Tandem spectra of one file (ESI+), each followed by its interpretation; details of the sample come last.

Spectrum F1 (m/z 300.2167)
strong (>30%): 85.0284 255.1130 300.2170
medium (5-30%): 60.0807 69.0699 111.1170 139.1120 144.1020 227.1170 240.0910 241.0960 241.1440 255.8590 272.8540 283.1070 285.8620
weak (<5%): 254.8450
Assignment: Composition C16H30NO4+; not identified further. Confidence 1.00.

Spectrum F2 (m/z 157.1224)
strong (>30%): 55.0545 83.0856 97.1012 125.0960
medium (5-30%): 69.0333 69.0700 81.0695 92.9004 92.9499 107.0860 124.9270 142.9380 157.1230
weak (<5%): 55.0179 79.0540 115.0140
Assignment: C9H17O2+; most likely C9H16O2 as [M+H]+. No structure assigned. Confidence 0.90.

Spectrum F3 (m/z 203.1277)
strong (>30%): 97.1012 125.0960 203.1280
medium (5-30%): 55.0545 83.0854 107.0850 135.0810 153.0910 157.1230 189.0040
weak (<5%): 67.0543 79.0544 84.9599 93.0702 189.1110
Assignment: Composition C10H19O4+; not identified further. May be an in-source fragment. Confidence 1.00.

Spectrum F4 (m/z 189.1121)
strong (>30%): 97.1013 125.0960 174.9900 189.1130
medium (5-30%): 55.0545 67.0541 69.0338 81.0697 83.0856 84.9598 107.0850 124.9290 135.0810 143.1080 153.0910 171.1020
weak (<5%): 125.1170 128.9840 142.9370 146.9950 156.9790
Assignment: C9H17O4+; most likely C9H16O4 as [M+H]+. No structure assigned. Confidence 0.94.
Possible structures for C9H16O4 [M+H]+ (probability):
- Azelaic acid, O=C(O)CCCCCCCC(=O)O, p=0.49
- 3-ethylheptanedioic acid, CCC(CCCC(=O)O)CC(=O)O, p=0.03
- 3,4-dimethylheptanedioic acid, CC(CCC(=O)O)C(C)CC(=O)O, p=0.03
- none of these, p=0.45

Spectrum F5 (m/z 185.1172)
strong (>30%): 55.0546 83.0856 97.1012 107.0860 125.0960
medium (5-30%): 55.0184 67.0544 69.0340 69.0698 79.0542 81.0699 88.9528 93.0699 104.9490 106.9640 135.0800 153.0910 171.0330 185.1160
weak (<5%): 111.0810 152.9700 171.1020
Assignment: Composition C10H17O3+; not identified further. This ion alone may not settle the call. Confidence 0.97.

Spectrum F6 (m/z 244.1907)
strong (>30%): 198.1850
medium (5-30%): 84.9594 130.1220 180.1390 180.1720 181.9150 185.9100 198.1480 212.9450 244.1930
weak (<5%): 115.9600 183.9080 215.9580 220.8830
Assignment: Composition C13H26NO3+; not identified further. Confidence 0.95.
